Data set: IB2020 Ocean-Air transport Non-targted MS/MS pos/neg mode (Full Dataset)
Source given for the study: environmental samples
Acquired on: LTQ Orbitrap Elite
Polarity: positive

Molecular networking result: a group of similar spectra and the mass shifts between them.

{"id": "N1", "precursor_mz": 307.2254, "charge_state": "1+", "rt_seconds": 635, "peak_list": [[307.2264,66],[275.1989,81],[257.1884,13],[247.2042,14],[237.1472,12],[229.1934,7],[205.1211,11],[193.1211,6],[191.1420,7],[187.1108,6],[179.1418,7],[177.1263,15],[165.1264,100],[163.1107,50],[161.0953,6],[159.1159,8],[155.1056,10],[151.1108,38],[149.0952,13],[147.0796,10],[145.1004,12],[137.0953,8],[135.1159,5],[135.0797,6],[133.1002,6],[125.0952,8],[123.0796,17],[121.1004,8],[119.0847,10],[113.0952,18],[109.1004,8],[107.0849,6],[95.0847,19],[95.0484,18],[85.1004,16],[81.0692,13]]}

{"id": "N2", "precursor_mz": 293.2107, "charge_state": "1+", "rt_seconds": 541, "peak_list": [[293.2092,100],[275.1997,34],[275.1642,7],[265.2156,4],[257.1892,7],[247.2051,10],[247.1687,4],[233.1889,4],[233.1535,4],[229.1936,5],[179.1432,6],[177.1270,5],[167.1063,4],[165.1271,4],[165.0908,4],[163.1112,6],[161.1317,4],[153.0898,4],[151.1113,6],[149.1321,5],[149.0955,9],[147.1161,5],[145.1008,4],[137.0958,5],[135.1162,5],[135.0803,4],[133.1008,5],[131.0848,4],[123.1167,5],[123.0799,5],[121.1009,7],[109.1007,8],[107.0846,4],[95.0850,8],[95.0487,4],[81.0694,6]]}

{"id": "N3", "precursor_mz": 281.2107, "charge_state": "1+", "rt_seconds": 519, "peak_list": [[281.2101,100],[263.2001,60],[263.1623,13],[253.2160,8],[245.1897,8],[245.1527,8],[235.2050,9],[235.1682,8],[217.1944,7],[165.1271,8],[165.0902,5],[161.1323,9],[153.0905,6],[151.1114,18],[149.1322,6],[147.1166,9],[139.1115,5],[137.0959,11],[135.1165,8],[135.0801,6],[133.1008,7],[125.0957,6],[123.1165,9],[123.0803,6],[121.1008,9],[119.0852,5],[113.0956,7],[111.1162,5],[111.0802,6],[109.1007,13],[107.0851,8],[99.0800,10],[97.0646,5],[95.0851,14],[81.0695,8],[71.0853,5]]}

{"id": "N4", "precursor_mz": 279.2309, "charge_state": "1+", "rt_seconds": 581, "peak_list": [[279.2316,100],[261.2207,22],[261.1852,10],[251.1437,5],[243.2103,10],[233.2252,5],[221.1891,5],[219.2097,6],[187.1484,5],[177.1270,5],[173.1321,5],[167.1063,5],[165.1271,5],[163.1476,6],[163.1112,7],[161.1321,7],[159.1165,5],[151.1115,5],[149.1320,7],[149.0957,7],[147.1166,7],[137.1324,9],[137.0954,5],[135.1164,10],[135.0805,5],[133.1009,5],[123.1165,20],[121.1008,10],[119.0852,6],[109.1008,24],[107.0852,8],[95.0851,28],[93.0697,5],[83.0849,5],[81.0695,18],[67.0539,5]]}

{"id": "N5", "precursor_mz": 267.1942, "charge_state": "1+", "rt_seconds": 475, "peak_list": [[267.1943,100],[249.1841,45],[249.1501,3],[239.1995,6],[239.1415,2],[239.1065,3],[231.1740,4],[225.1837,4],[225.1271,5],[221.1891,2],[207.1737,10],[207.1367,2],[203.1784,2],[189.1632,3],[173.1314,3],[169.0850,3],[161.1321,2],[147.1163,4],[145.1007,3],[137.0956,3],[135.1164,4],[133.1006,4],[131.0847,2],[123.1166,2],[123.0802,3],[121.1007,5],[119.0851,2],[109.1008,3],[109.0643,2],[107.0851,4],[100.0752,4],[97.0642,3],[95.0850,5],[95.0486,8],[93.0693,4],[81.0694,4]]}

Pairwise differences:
N2 - N4: 13.9798 (+O -H2)
N2 - N3: 12.0000 (+C)
N2 - N5: 26.0165 (+C2H2)
N1 - N2: 14.0147 (+CH2)

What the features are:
N4: C18H30O2, [M+H]+: FA 18:3 or an isomer (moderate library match). Class: fatty acid.
N2: Assigned ions: 275.1997 C18H27O2+, 247.2051 C17H27O+. Composition C18H29O3+; not identified further. Estimated probability 1.00.
N3: Main product ions: 263.2001 C17H27O2+, 151.1114 C10H15O+, 109.1007 C8H13+, 95.0851 C7H11+. Composition C17H29O3+; not identified further. Estimated probability 1.00.
N5: Assigned ions: 249.1841 C16H25O2+, 207.1737 C14H23O+, 95.0486 C6H7O+. Composition C16H27O3+; not identified further. Estimated probability 1.00.
N1: Composition C19H31O3+; not identified further.
